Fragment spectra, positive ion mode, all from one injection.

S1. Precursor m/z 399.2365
79.0547 7.61% (C6H7+), 81.0704 17.31% (C6H9+), 83.0497 3.25%, 83.0861 24.69% (C6H11+), 85.0653 5.60% (C5H9O+),
89.0602 3.62%, 91.0546 6.19% (C7H7+), 93.0703 11.11% (C7H9+), 95.0859 13.11% (C7H11+), 97.1015 61.13% (C7H13+),
98.1048 5.99%, 107.0858 23.41% (C8H11+), 109.0649 3.26%, 109.1014 100.00% (C8H13+), 110.1047 9.27%,
111.0807 8.69% (C7H11O+), 119.0856 11.54% (C9H11+), 121.1013 3.97%, 125.0961 78.76%, 126.0994 8.22%,
133.1010 3.54%, 135.0804 7.17% (C9H11O+), 137.0961 6.57% (C9H13O+), 143.1066 5.61% (C8H15O2+), 149.0231 10.87% (C8H5O3+),
153.0909 6.85% (C9H13O2+), 155.1064 9.92% (C9H15O2+), 171.1015 11.25% (C9H15O3+), 173.1172 23.49% (C9H17O3+), 189.1119 61.28% (C9H17O4+),
190.1153 8.50%, 227.1274 37.89% (C12H19O4+), 228.1309 5.79%, 296.2945 4.28%, 365.2317 9.89%,
399.2371 73.68% (C21H35O7+ (precursor))
Best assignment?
Composition C21H35O7+; not identified further. Possibly formed in the source. Retention time: 5.1 min.

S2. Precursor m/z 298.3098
81.0704 4.54% (C6H9+), 83.0860 4.10% (C6H11+), 95.0858 6.92% (C7H11+), 97.1015 3.41%, 99.0920 10.52%,
100.0759 7.50% (C5H10NO+), 109.1013 4.25% (C8H13+), 239.2365 54.39% (C16H31O+), 240.2380 11.38%, 240.2678 3.10%,
258.2786 100.00% (C16H36NO+), 259.2819 11.30%, 298.3101 21.37% (C19H40NO+ (precursor))
Annotation?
Composition C19H40NO+; not identified further. Retention time: 5.1 min.

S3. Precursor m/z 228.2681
81.0704 0.65%, 83.0861 0.53% (C6H11+), 85.1016 3.11% (C6H13+), 95.0859 0.94%, 97.1015 0.56% (C7H13+),
109.1014 1.97%, 151.0387 0.74%, 212.2369 2.88% (C14H30N+), 228.2683 100.00% (C15H34N+ (precursor))
Which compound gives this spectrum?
Composition C15H34N+; not identified further. Retention time: 5.1 min.

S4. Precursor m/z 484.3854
80.0549 4.06%, 81.0704 6.20% (C6H9+), 83.0861 7.10% (C6H11+), 85.1017 24.07% (C6H13+), 87.0445 7.22% (C4H7O2+),
89.0602 100.00% (C4H9O2+), 90.0635 5.02%, 93.0703 6.35% (C7H9+), 95.0494 3.33%, 95.0859 8.10% (C7H11+),
97.0652 3.63%, 97.1015 5.72% (C7H13+), 99.0808 3.51%, 102.0678 3.62%, 107.0857 6.62% (C8H11+),
109.1014 5.39% (C8H13+), 111.0806 3.29%, 117.0911 5.58% (C6H13O2+), 119.0857 3.37%, 121.0649 10.28% (C8H9O+),
121.1013 4.66% (C9H13+), 125.0961 6.23%, 133.0859 56.30% (C6H13O3+), 134.0892 3.96%, 141.1637 3.75%,
165.0908 3.40%, 177.1120 18.42% (C8H17O4+), 185.1899 3.12%, 221.1379 3.27%, 229.2157 7.03% (C14H29O2+),
273.2424 4.14%, 313.2731 3.68%, 327.2006 8.95% (C14H31O8+), 447.3473 3.72%, 467.3622 11.30%,
468.3645 4.39%
What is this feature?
C24H54NO8+; most likely C24H50O8 as [M+NH4]+. No structure assigned. Retention time: 5.2 min.
Possible structures for C24H50O8 [M+NH4]+ (probability): 50% CCCCCCCCCCOCCOCCOCCOCCOCCOCCOCCO | 50% none of these

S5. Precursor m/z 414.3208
89.0601 12.94%, 97.1015 3.16%, 125.0961 3.26%, 133.0858 4.88%, 151.0963 12.81% (C6H15O4+),
196.1328 3.02%, 214.1434 22.08% (C11H20NO3+), 215.1273 3.51%, 215.1470 3.20%, 226.2161 100.00% (C14H28NO+),
227.2194 18.20%, 244.2267 12.49% (C14H30NO2+), 319.2836 14.42% (C18H39O4+)
What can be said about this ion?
C23H44NO5+; most likely C23H43NO5 as [M+H]+. No structure assigned. Retention time: 5.4 min.
Possible structures for C23H43NO5 [M+H]+ (probability): 13% CCCCCCCCCCCC(=O)NCCOC(=O)CCCCCCCC(=O)O (in silico) | 87% none of these

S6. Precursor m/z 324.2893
79.0547 18.31% (C6H7+), 81.0704 94.48% (C6H9+), 83.0860 60.99% (C6H11+), 85.1016 39.04% (C6H13+), 93.0702 37.23% (C7H9+),
95.0859 100.00% (C7H11+), 97.0651 25.63% (C6H9O+), 97.1015 54.20% (C7H13+), 107.0858 33.72% (C8H11+), 109.1014 57.96% (C8H13+),
111.0805 17.85% (C7H11O+), 111.1169 23.28% (C8H15+), 114.1028 17.77%, 121.1012 49.07% (C9H13+), 123.1169 31.52% (C9H15+),
125.0961 24.28%, 133.1011 13.46% (C10H13+), 135.1167 43.48% (C10H15+), 137.1322 16.52% (C10H17+), 139.1116 21.14% (C9H15O+),
149.1323 38.23% (C11H17+), 153.1272 19.67% (C10H17O+), 163.1479 28.32% (C12H19+), 167.1428 15.17% (C11H19O+), 177.1634 19.02% (C13H21+),
181.1586 12.94% (C12H21O+), 191.1789 13.11% (C14H23+), 247.2416 52.54% (C18H31+), 248.2449 12.85%, 265.2521 47.83% (C18H33O+),
266.2518 18.58%, 283.2627 14.47% (C18H35O2+), 284.2581 29.83% (C17H34NO2+), 306.2788 19.93% (C20H36NO+), 307.2593 24.96%,
324.2894 63.18% (C20H38NO2+ (precursor))
What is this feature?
Composition C20H38NO2+; not identified further. Retention time: 5.5 min.

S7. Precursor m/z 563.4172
75.0446 86.18% (C3H7O2+), 81.0704 31.74% (C6H9+), 83.0496 8.87% (C5H7O+), 83.0860 19.87% (C6H11+), 85.1016 9.91% (C6H13+),
87.0445 27.51% (C4H7O2+), 89.0601 26.71% (C4H9O2+), 95.0859 37.26% (C7H11+), 97.0652 6.44% (C6H9O+), 97.1015 27.20% (C7H13+),
101.0601 14.55% (C5H9O2+), 109.1014 28.76% (C8H13+), 111.1170 10.02% (C8H15+), 113.0599 16.27% (C6H9O2+), 123.1169 13.83% (C9H15+),
125.0962 8.92%, 129.0546 35.79% (C6H9O3+), 131.0702 100.00% (C6H11O3+), 132.0735 7.68%, 133.0859 16.58% (C6H13O3+),
137.1323 6.45% (C10H17+), 149.0807 48.66% (C6H13O4+), 177.1123 6.48% (C8H17O4+), 187.0962 7.05% (C9H15O4+), 205.1067 8.61% (C9H17O5+),
211.0936 10.61%, 223.1168 8.02% (C9H19O6+), 227.1272 7.03% (C12H19O4+), 267.1202 8.13%, 321.2393 12.78%,
341.3045 58.54% (C21H41O3+), 342.3074 14.07%, 377.2661 12.40%, 415.3425 9.92% (C24H47O5+), 447.3462 9.01% (C28H47O4+),
471.3669 8.07% (C27H51O6+)
Which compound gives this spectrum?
C30H59O9+; most likely C30H58O9 as [M+H]+. No structure assigned. Retention time: 5.6 min.

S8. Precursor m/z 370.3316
79.0547 3.35%, 81.0704 5.72% (C6H9+), 83.0861 3.26%, 95.0859 5.35% (C7H11+), 97.1015 3.70%,
100.0759 4.56% (C5H10NO+), 107.0857 9.72% (C8H11+), 109.1014 5.16% (C8H13+), 125.0960 8.33%, 135.0803 4.09% (C9H11O+),
153.0907 6.49% (C9H13O2+), 198.2213 7.76% (C13H28N+), 200.2370 99.85% (C13H30N+), 201.2404 16.13%, 268.2629 56.59% (C17H34NO+),
269.2664 7.34%, 324.3254 24.56% (C21H42NO+), 325.3287 7.23%, 352.3203 100.00% (C22H42NO2+), 353.3236 30.18%,
370.3316 16.59% (C22H44NO3+ (precursor))
Best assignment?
C22H44NO3+; most likely C22H43NO3 as [M+H]+. No structure assigned. Retention time: 5.7 min.

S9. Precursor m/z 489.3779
75.0446 100.00% (C3H7O2+), 81.0704 35.30% (C6H9+), 83.0496 9.52% (C5H7O+), 83.0860 22.27% (C6H11+), 85.1017 11.31% (C6H13+),
87.0445 28.86% (C4H7O2+), 89.0601 24.50%, 93.0549 8.81% (C3H9O3+), 95.0859 49.37% (C7H11+), 97.0651 7.89% (C6H9O+),
97.1015 28.66% (C7H13+), 101.0600 14.64% (C5H9O2+), 107.0858 6.26% (C8H11+), 109.1014 34.86% (C8H13+), 111.1170 11.63% (C8H15+),
113.0598 9.52% (C6H9O2+), 119.0704 8.09% (C5H11O3+), 123.1169 16.11% (C9H15+), 125.0961 10.78%, 129.0546 35.86% (C6H9O3+),
131.0703 97.85% (C6H11O3+), 132.0737 7.43%, 133.0858 12.99%, 149.0808 39.04% (C6H13O4+), 187.0961 7.94% (C9H15O4+),
189.1122 8.08% (C9H17O4+), 213.1118 6.45% (C11H17O4+), 227.1274 15.78% (C12H19O4+), 245.1379 12.85% (C12H21O5+), 285.2423 15.31% (C17H33O3+),
299.2574 7.21% (C18H35O3+), 341.3046 74.12% (C21H41O3+), 342.3080 22.35%, 455.3363 19.70% (C26H47O6+), 471.3676 14.78% (C27H51O6+),
472.3706 6.43%
Which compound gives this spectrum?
Composition C27H53O7+; not identified further. Retention time: 5.7 min.

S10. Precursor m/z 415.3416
75.0446 93.85% (C3H7O2+), 79.0548 4.93% (C6H7+), 81.0704 68.65% (C6H9+), 83.0860 50.68% (C6H11+), 85.0653 6.71% (C5H9O+),
85.1016 16.04% (C6H13+), 87.0446 6.71% (C4H7O2+), 93.0704 6.81% (C7H9+), 95.0859 100.00% (C7H11+), 96.0892 8.55%,
97.0652 5.19% (C6H9O+), 97.1015 64.84% (C7H13+), 98.1047 5.79%, 107.0859 9.14% (C8H11+), 109.1014 81.79% (C8H13+),
110.1047 8.32%, 111.1170 33.11% (C8H15+), 119.0856 6.29% (C9H11+), 121.1011 6.00% (C9H13+), 123.1168 43.02% (C9H15+),
125.1326 7.79% (C9H17+), 131.0702 47.29% (C6H11O3+), 133.1011 4.94% (C10H13+), 137.1325 18.95% (C10H17+), 143.0704 4.97% (C7H11O3+),
147.1168 5.58% (C11H15+), 149.1323 4.89% (C11H17+), 151.1479 11.78% (C11H19+), 159.1166 5.27% (C12H15+), 165.1637 6.48% (C12H21+),
249.2572 11.61% (C18H33+), 269.2482 5.42% (C17H33O2+), 282.2786 5.67%, 283.2618 7.15% (C18H35O2+), 341.3050 6.54% (C21H41O3+),
399.3266 6.05%
Which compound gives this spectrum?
C24H47O5+; most likely C24H46O5 as [M+H]+. No structure assigned. Retention time: 5.8 min.

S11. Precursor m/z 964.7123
85.1016 13.76% (C6H13+), 87.0445 19.25% (C4H7O2+), 89.0601 100.00% (C4H9O2+), 90.0634 4.15%, 117.0911 7.68% (C6H13O2+),
131.0703 5.17% (C6H11O3+), 133.0858 60.30% (C6H13O3+), 134.0891 3.95%, 175.0963 3.71%, 177.1118 18.31% (C8H17O4+),
221.1378 4.01% (C10H21O5+), 225.2571 4.55% (C16H33+)
Identity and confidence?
C48H102NO17+; most likely C48H98O17 as [M+NH4]+. No structure assigned. Retention time: 5.9 min.
Possible structures for C48H98O17 [M+NH4]+ (probability): 30% CCCCCCCCCCCCCCCCOCCOCCOCCOCCOCCOCCOCCOCCOCCOCCOCCOCCOCCOCCOCCOCCO | 70% none of these

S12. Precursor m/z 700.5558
85.1016 12.82% (C6H13+), 87.0445 8.01% (C4H7O2+), 89.0601 100.00% (C4H9O2+), 90.0634 4.76%, 117.0911 4.22% (C6H13O2+),
131.0703 3.50%, 133.0858 70.46% (C6H13O3+), 134.0892 5.05%, 177.1119 25.71% (C8H17O4+), 221.1380 5.60% (C10H21O5+),
225.2572 5.77% (C16H33+), 459.2791 10.70% (C20H43O11+), 683.5285 3.12%, 700.5557 3.45% (C36H78NO11+ (precursor))
What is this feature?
C36H78NO11+; most likely C36H74O11 as [M+NH4]+. No structure assigned. Retention time: 6.0 min.
Possible structures for C36H74O11 [M+NH4]+ (probability): 50% CCCCCCCCCCCCCCCCOCCOCCOCCOCCOCCOCCOCCOCCOCCOCCO | 50% none of these

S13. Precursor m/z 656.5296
85.1016 12.57% (C6H13+), 87.0445 6.10% (C4H7O2+), 89.0601 100.00%, 90.0634 4.58%, 133.0858 66.31%,
134.0892 4.91%, 177.1118 20.25%, 221.1380 3.88%, 225.2570 3.82% (C16H33+), 415.2529 11.96% (C18H39O10+),
416.2561 3.07%
What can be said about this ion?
Level 3: related to the [M+NH4]+ ion of Polidocanol, CCCCCCCCCCCCOCCOCCOCCOCCOCCOCCOCCOCCOCCO, with +C4H8 (+56.0626 Da). Formula C34H70O10, [M+NH4]+. Most simply C4H8 more (longer chain), position undetermined. The scaffold is a hypothesis. Retention time: 6.0 min.

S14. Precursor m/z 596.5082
85.1016 11.83% (C6H13+), 87.0445 37.45% (C4H7O2+), 89.0601 100.00%, 90.0634 5.58%, 131.0701 3.13%,
133.0858 80.42%, 134.0891 8.03%, 177.1118 27.08%, 215.1273 3.29%, 221.1379 4.38%,
239.1481 4.79% (C10H23O6+), 283.1747 5.76% (C12H27O7+), 311.2944 3.59%, 327.2006 40.04% (C14H31O8+), 328.2043 7.56%,
551.4505 7.88% (C30H63O8+), 552.4559 3.75%, 596.5099 24.72% (C32H70NO8+ (precursor))
Best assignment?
C32H70NO8+; most likely C32H66O8 as [M+NH4]+. No structure assigned. Retention time: 6.0 min.
Possible structures for C32H66O8 [M+NH4]+ (probability): 47% CCCCCCCCCCCCCCCCCCOCCOCCOCCOCCOCCOCCOCCO | 53% none of these

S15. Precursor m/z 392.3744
85.1017 15.50% (C6H13+), 89.0602 88.96%, 90.0634 4.67%, 107.0705 5.86% (C4H11O3+), 133.0859 18.97%,
149.0232 12.52%, 150.0265 4.61%, 151.0963 100.00% (C6H15O4+), 152.0997 7.88%, 195.1226 3.85%
What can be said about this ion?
C22H50NO4+; most likely C22H46O4 as [M+NH4]+. No structure assigned. Likely class: Organooxygen compounds. Retention time: 6.0 min.
Possible structures for C22H46O4 [M+NH4]+ (probability): 30% 2-[2-(2-hexadecoxyethoxy)ethoxy]ethanol, CCCCCCCCCCCCCCCCOCCOCCOCCO | 70% none of these

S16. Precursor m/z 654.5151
85.1017 7.32% (C6H13+), 87.0445 100.00% (C4H7O2+), 88.0478 4.57%, 89.0601 34.06%, 131.0702 3.31%,
133.0858 23.56%, 177.1119 7.53%, 311.2937 14.27% (C20H39O2+), 312.2969 3.44%, 654.5150 5.47% (C34H72NO10+ (precursor))
Identity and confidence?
C34H72NO10+; most likely C34H68O10 as [M+NH4]+. No structure assigned. Retention time: 6.1 min.
Possible structures for C34H68O10 [M+NH4]+ (probability): 46% CCCCCCCCCCCCCCCCOCCOCCOCCOCCOCCOCCOCCOCCOC(C)=O | 5% CCCCCCCCCCCCCCCCCC(=O)OCCOCCOCCOCCOCCOCCOCCOCCO | 49% none of these

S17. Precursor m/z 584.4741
83.0861 4.24% (C6H11+), 85.1017 16.54% (C6H13+), 87.0445 7.04% (C4H7O2+), 89.0602 100.00% (C4H9O2+), 90.0634 4.58%,
97.1015 4.35% (C7H13+), 111.1172 3.34%, 117.0911 8.15% (C6H13O2+), 131.0701 3.36%, 133.0859 56.64% (C6H13O3+),
134.0893 3.90%, 177.1120 18.64% (C8H17O4+), 221.1375 3.66%, 285.2782 5.50% (C18H37O2+), 329.3048 3.37%,
371.2268 5.00% (C16H35O9+), 567.4459 7.98% (C30H63O9+), 568.4490 3.38%
What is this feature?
Composition C30H66NO9+; not identified further. Retention time: 6.1 min.

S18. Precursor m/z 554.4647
83.0869 6.24%, 85.1017 15.11% (C6H13+), 87.0445 11.88% (C4H7O2+), 89.0602 100.00%, 90.0641 3.27%,
97.1024 4.98%, 117.0923 8.41%, 133.0858 58.15%, 177.1118 19.23%, 221.1417 5.06%,
299.2976 4.84%, 327.2006 7.15% (C14H31O8+), 447.3553 4.59%, 537.4457 5.97%
Best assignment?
C29H64NO8+; most likely C29H60O8 as [M+NH4]+. No structure assigned. Retention time: 6.4 min.
Possible structures for C29H60O8 [M+NH4]+ (probability): 48% CCCCCCCCCCCCCCCOCCOCCOCCOCCOCCOCCOCCO | 52% none of these

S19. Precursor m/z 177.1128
81.0453 6.39% (C4H5N2+), 82.0530 18.79%, 83.0604 5.96% (C4H7N2+), 93.0451 5.69% (C5H5N2+), 94.0530 12.32% (C5H6N2+•),
95.0608 42.58% (C5H7N2+), 96.0556 7.75% (C4H6N3+), 97.0764 7.56% (C5H9N2+), 108.0562 4.10% (C5H6N3+), 108.0684 5.18%,
109.0765 8.54% (C6H9N2+), 110.0715 28.22% (C5H8N3+), 111.0798 6.52%, 111.0916 8.18% (C6H11N2+), 112.0873 4.75% (C5H10N3+),
119.0490 15.39%, 120.0558 9.97% (C6H6N3+), 121.0762 3.79%, 122.0713 11.97% (C6H8N3+), 124.0868 3.79%,
134.0712 32.28% (C7H8N3+), 135.0665 10.53% (C6H7N4+), 135.0788 59.33% (C7H9N3+•), 136.0873 53.71% (C7H10N3+), 137.0820 100.00% (C6H9N4+),
137.1066 3.74%, 138.0662 3.81%, 138.0896 4.21%, 138.1022 6.88% (C7H12N3+), 150.1025 5.22% (C8H12N3+),
154.0972 6.14%, 160.0865 4.34% (C9H10N3+), 161.0818 17.14% (C8H9N4+), 162.1017 5.33%, 175.0977 7.19%,
177.1130 49.15% (C9H13N4+ (precursor))
What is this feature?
Composition C9H13N4+; not identified further. Retention time: 7.4 min.

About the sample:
Source given for the study: environmental samples
Acquired on: Q Exactive
Study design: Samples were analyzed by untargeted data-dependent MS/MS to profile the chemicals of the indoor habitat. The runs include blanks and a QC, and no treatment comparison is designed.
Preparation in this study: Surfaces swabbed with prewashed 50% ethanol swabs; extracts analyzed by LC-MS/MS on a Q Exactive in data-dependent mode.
Sample: extract: 50% ethanol swab; setting: roommates apartment; material: surface swab
Project: MS Human Habitat Group 4
Keywords: Room, floor, furniture, environment
